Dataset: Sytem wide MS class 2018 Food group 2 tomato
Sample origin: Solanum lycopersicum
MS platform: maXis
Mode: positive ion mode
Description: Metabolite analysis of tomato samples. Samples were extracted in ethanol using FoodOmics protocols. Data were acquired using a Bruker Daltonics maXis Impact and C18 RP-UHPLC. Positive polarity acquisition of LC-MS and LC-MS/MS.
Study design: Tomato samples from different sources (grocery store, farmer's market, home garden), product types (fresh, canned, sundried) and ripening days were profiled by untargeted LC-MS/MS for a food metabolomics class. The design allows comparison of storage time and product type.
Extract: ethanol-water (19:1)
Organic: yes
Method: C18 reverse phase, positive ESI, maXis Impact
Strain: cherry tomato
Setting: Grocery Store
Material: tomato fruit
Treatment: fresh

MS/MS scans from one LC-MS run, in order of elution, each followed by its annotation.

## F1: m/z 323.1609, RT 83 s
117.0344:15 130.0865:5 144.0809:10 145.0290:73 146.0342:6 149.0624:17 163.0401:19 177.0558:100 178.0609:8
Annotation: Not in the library, but it fragments like Feruloylputrescine (COc1cc(C=CC(=O)NCCCCN)ccc1O) offset by +58.0055 = +C2H2O2. (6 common, 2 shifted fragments) Likely C16H22N2O5, observed as [M+H]+. The formula is firmer than the structure.
Assigned peaks: 117.0344: C8H5O+ | 130.0865: C6H12NO2+ | 145.0290: C9H5O2+ | 163.0401: C9H7O3+ | 177.0558: C10H9O3+

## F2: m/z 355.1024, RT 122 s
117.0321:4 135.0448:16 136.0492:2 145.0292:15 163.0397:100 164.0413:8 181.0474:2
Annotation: C16H18O9, seen as [M+H]+. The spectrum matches Chlorogenic Acid, O=C(C=Cc1ccc(O)c(O)c1)OC1CC(O)(C(=O)O)CC(O)C1O (MSI level 2). The isomer Cryptochlorogenic acid (O=C(C=Cc1ccc(O)c(O)c1)OC1C(O)CC(O)(C(=O)O)CC1O) fits about as well.
Assigned peaks: 135.0448: C8H7O2+ | 145.0292: C9H5O2+ | 163.0397: C9H7O3+

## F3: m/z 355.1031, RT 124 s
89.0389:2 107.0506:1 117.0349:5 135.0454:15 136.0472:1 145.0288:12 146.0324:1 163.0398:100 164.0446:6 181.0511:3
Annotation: C16H18O9, seen as [M+H]+. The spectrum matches Chlorogenic Acid, O=C(C=Cc1ccc(O)c(O)c1)OC1CC(O)(C(=O)O)CC(O)C1O (MSI level 2). The isomer Cryptochlorogenic acid (O=C(C=Cc1ccc(O)c(O)c1)OC1C(O)CC(O)(C(=O)O)CC1O) fits about as well.
Assigned peaks: 89.0389: C7H5+ | 117.0349: C8H5O+ | 135.0454: C8H7O2+ | 145.0288: C9H5O2+ | 163.0398: C9H7O3+

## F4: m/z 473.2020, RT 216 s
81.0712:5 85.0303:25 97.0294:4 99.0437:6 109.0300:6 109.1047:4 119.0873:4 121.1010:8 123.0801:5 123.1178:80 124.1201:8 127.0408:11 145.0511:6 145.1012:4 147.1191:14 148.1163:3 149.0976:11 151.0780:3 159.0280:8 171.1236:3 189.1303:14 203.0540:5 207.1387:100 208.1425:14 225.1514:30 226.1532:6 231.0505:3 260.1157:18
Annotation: Ion formula C22H33O11+; adduct and structure open.
Assigned peaks: 81.0712: C6H9+ | 85.0303: C4H5O2+ | 99.0437: C5H7O2+ | 109.0300: C6H5O2+ | 119.0873: C9H11+ | 121.1010: C9H13+ | 123.0801: C8H11O+ | 123.1178: C9H15+ | 127.0408: C6H7O3+ | 145.0511: C6H9O4+ | 145.1012: C11H13+ | 147.1191: C11H15+ | 149.0976: C10H13O+ | 189.1303: C13H17O+ | 207.1387: C13H19O2+ | 225.1514: C13H21O3+

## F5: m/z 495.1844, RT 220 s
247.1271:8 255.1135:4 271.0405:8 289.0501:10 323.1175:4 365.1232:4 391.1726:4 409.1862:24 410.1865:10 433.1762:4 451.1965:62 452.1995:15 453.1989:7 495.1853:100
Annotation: Likely formula C22H32O11 ([M+Na]+, ion C22H32NaO11+).
Assigned peaks: 391.1726: C19H28NaO7+ | 409.1862: C19H30NaO8+ | 433.1762: C19H29O11+ | 451.1965: C21H32NaO9+ | 495.1853: C22H32NaO11+ precursor

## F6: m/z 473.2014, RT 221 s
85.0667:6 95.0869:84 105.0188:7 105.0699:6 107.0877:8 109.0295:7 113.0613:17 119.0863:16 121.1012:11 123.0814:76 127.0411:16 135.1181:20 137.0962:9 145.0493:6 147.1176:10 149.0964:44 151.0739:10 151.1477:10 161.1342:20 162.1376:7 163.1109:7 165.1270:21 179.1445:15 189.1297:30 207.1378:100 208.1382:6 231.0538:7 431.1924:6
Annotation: Likely formula C22H32O11 ([M+H]+, ion C22H33O11+).
Assigned peaks: 95.0869: C7H11+ | 105.0188: C3H5O4+ | 105.0699: C8H9+ | 109.0295: C6H5O2+ | 113.0613: C6H9O2+ | 119.0863: C9H11+ | 121.1012: C9H13+ | 123.0814: C8H11O+ | 127.0411: C6H7O3+ | 135.1181: C10H15+ | 137.0962: C9H13O+ | 147.1176: C11H15+ | 149.0964: C10H13O+ | 161.1342: C12H17+ | 179.1445: C12H19O+ | 189.1297: C13H17O+ | 207.1378: C13H19O2+ | 431.1924: C20H31O10+

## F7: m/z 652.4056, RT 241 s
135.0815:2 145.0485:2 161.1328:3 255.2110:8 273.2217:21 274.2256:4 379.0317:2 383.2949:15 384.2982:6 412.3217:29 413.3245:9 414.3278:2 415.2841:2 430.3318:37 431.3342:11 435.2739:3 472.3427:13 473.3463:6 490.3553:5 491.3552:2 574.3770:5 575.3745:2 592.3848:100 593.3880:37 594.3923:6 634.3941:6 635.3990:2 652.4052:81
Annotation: Likely formula C35H57NO10 ([M+H]+, ion C35H58NO10+). Likely class: Steroids and steroid derivatives.
Candidates for C35H57NO10 [M+H]+, with the chance of each: CC(=O)OC1CC(CO)CNC12OC1CC3C4CCC5CC(OC6OC(CO)C(O)C(O)C6O)CCC5(C)C4CCC3(C)C1C2C (in silico) 0.15 | other 0.85
Assigned peaks: 255.2110: C19H27+ | 273.2217: C19H29O+ | 383.2949: C26H39O2+ | 490.3553: C29H48NO5+ | 574.3770: C33H52NO7+ | 592.3848: C33H54NO8+ | 652.4052: C35H58NO10+ precursor

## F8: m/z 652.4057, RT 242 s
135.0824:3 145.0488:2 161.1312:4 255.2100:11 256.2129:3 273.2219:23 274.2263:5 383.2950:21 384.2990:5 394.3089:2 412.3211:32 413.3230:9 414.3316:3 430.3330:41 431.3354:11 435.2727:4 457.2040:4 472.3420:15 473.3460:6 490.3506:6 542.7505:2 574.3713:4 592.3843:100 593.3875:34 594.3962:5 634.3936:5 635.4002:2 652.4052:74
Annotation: Likely formula C35H57NO10 ([M+H]+, ion C35H58NO10+).
Candidates for C35H57NO10 [M+H]+, with the chance of each: CC(=O)OC1CC(CO)CNC12OC1CC3C4CCC5CC(OC6OC(CO)C(O)C(O)C6O)CCC5(C)C4CCC3(C)C1C2C (in silico) 0.15 | other 0.85
Assigned peaks: 273.2219: C19H29O+ | 383.2950: C26H39O2+ | 430.3330: C27H44NO3+ | 592.3843: C33H54NO8+ | 652.4052: C35H58NO10+ precursor

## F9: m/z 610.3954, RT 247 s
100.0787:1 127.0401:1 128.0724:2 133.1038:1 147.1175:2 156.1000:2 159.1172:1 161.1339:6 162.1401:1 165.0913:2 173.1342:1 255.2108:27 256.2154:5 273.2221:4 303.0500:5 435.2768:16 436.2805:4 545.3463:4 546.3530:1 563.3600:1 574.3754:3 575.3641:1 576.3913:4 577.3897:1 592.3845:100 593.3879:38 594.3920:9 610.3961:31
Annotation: Likely formula C33H55NO9 ([M+H]+, ion C33H56NO9+).
Candidates for C33H55NO9 [M+H]+, with the chance of each: CC1C2C(CC3C4CCC5CC(OC6OC(CO)C(O)C(O)C6O)CCC5(C)C4CCC32C)OC12NCC(CO)CC2O (in silico) 0.18 | other 0.82
Assigned peaks: 161.1339: C12H17+ | 255.2108: C19H27+ | 303.0500: C15H11O7+ | 435.2768: C25H39O6+ | 592.3845: C33H54NO8+ | 610.3961: C33H56NO9+ precursor

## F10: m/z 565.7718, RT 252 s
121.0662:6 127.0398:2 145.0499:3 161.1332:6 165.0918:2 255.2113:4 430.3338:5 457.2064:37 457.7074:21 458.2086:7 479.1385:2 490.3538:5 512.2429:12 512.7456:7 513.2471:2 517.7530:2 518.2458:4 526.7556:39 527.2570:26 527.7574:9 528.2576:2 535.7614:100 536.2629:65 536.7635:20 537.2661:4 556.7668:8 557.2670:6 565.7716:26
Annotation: No annotation.

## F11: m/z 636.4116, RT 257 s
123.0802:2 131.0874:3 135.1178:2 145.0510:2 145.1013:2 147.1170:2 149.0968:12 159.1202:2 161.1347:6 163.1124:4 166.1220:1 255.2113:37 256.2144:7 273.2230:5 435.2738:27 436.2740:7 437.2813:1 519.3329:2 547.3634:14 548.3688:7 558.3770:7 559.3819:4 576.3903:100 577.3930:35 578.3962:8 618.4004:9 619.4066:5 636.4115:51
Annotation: Likely formula C35H57NO9 ([M+H]+, ion C35H58NO9+).
Candidates for C35H57NO9 [M+H]+, with the chance of each: CC(=O)OC1CC(C)CNC12OC1CC3C4CCC5CC(OC6OC(CO)C(O)C(O)C6O)CCC5(C)C4CCC3(C)C1C2C (in silico) 0.19 | other 0.81
Assigned peaks: 149.0968: C10H13O+ | 161.1347: C12H17+ | 163.1124: C11H15O+ | 255.2113: C19H27+ | 273.2230: C19H29O+ | 435.2738: C25H39O6+ | 436.2740: C24H38NO6+ | 547.3634: C32H51O7+ | 576.3903: C33H54NO7+ | 618.4004: C35H56NO8+ | 636.4115: C35H58NO9+ precursor

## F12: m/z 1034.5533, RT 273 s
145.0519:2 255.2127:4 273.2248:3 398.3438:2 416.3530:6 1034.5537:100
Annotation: [M+H]+ of C50H83NO21: Tomatine, CC1CCC2(NC1)OC1CC3C4CCC5CC(OC6OC(CO)C(OC7OC(CO)C(O)C(OC8OCC(O)C(O)C8O)C7OC7OC(CO)C(O)C(O)C7O)C(O)C6O)CCC5(C)C4CCC3(C)C1C2C, or an isomer much like it.
Candidates for C50H83NO21 [M+H]+, with the chance of each: Tomatine, CC1CCC2(NC1)OC1CC3C4CCC5CC(OC6OC(CO)C(OC7OC(CO)C(O)C(OC8OCC(O)C(O)C8O)C7OC7OC(CO)C(O)C(O)C7O)C(O)C6O)CCC5(C)C4CCC3(C)C1C2C 0.38 | CC1CCC2(NC1)OC1CC3C4CCC5CC(OC6OC(CO)C(OC7OC(CO)C(OC8OCC(O)C(O)C8O)C(O)C7OC7OC(CO)C(O)C(O)C7O)C(O)C6O)CCC5(C)C4CCC3(C)C1C2C 0.13 | CC1CCC2(NC1)OC1CC3C4CCC5CC(OC6OC(CO)C(OC7OC(CO)C(O)C(OC8OCC(O)C(O)C8OC8OC(CO)C(O)C(O)C8O)C7O)C(O)C6O)CCC5(C)C4CCC3(C)C1C2C 0.13 | CC1CCC2(NC1)OC1CC3C4CCC5CC(OC6OC(CO)C(OC7OC(CO)C(O)C(OC8OCC(O)C(O)C8O)C7O)C(O)C6OC6OC(CO)C(O)C(O)C6O)CCC5(C)C4CCC3(C)C1C2C 0.09 | CC1CCC2(NC1)OC1CC3C4CCC5CC(OC6OC(CO)C(OC7OC(CO)C(O)C(O)C7OC7OC(CO)C(O)C(O)C7O)C(OC7OCC(O)C(O)C7O)C6O)CCC5(C)C4CCC3(C)C1C2C 0.09 | other 0.18
Assigned peaks: 145.0519: C6H9O4+ | 255.2127: C19H27+ | 273.2248: C19H29O+ | 398.3438: C27H44NO+ | 1034.5537: C50H84NO21+ precursor

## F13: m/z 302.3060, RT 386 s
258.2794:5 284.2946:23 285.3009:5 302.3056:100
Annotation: Ion formula C18H40NO2+; adduct and structure open.
Assigned peaks: 258.2794: C16H36NO+ | 284.2946: C18H38NO+ | 302.3056: C18H40NO2+ precursor

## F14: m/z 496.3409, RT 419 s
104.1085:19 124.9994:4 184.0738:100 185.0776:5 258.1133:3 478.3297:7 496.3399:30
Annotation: LPC 16:0, C24H50NO7P, [M+H]+; lysophosphatidylcholine by its class-specific fragments.
Assigned peaks: 104.1085: C5H14NO+ | 184.0738: C5H15NO4P+ | 478.3297: C24H49NO6P+ | 496.3399: C24H51NO7P+ precursor

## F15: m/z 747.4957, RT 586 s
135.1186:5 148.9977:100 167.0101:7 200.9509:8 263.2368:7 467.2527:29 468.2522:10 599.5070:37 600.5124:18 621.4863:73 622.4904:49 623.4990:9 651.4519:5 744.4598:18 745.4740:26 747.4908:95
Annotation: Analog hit: PG 36:4 | [M+Na]+ | delta -46.0055 | -CH2O2. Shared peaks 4, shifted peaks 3. Formula C41H73O8P, [M+Na]+. The link is tentative.
Assigned peaks: 148.9977: C2H7NaO4P+ | 747.4908: C41H73NaO8P+ precursor

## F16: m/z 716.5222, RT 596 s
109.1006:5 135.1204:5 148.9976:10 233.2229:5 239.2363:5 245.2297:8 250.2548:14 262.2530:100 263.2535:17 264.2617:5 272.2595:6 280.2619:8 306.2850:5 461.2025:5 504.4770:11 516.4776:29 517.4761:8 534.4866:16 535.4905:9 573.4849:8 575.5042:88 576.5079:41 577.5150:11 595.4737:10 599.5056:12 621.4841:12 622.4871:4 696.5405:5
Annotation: [M+H]+ of PE 34:2, C39H74NO8P (rule-based lipid annotation).
Assigned peaks: 245.2297: C18H29+ | 250.2548: C17H32N+ | 262.2530: C18H32N+ | 272.2595: C16H34NO2+ | 517.4761: C31H66O3P+ | 575.5042: C37H67O4+ | 595.4737: C32H68O7P+

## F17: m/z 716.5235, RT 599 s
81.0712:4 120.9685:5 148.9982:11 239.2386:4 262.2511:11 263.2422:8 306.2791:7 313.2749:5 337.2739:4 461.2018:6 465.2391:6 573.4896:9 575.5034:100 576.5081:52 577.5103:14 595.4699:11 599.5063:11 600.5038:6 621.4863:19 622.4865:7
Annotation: PE 34:2, C39H74NO8P, [M+H]+; phosphatidylethanolamine by its class-specific fragments.
Assigned peaks: 120.9685: C2H2O4P+ | 306.2791: C20H36NO+ | 313.2749: C19H37O3+ | 573.4896: C37H65O4+ | 595.4699: C32H68O7P+ | 600.5038: C38H66NO4+ | 621.4863: C34H70O7P+ | 622.4865: C33H69NO7P+

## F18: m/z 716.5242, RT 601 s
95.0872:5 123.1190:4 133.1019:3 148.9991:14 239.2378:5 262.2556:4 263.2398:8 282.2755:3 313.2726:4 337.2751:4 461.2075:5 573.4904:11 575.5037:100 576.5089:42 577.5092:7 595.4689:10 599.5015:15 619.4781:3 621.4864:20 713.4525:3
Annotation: Lipid: PE 34:2 (C39H74NO8P, [M+H]+). Sum composition; the individual chains are not resolved.
Assigned peaks: 95.0872: C7H11+ | 239.2378: C16H31O+ | 262.2556: C18H32N+ | 263.2398: C18H31O+ | 573.4904: C37H65O4+ | 575.5037: C37H67O4+ | 621.4864: C34H70O7P+

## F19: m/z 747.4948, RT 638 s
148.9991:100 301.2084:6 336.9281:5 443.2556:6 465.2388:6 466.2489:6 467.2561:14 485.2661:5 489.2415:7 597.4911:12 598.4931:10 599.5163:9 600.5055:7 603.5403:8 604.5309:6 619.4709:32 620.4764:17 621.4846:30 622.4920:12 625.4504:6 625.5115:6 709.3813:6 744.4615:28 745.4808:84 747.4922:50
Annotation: [M+Na]+ of C41H73O8P: CCCCCC=CCC=CCCCCCCCC(=O)OCC(COP(=O)(O)OCC)OC(=O)CCCCCCCC=CCC=CCCCCC, or an isomer much like it.
Candidates for C41H73O8P [M+Na]+, with the chance of each: CCCCCC=CCC=CCCCCCCCC(=O)OCC(COP(=O)(O)OCC)OC(=O)CCCCCCCC=CCC=CCCCCC 0.31 | CCCCCC=CCC=CCC=CCC=CCCCC(=O)OC(COC(=O)CCCCCCCCCCCCCCC)COP(=O)(O)OCC 0.09 | CCCCC=CCC=CCCCCCCCC(=O)OCC(COP(=O)(O)OCC)OC(=O)CCCCCCCC=CCC=CCCCCCC 0.03 | other 0.57
Assigned peaks: 148.9991: C2H7NaO4P+ | 465.2388: C23H39NaO6P+ | 489.2415: C25H39NaO6P+ | 747.4922: C41H73NaO8P+ precursor
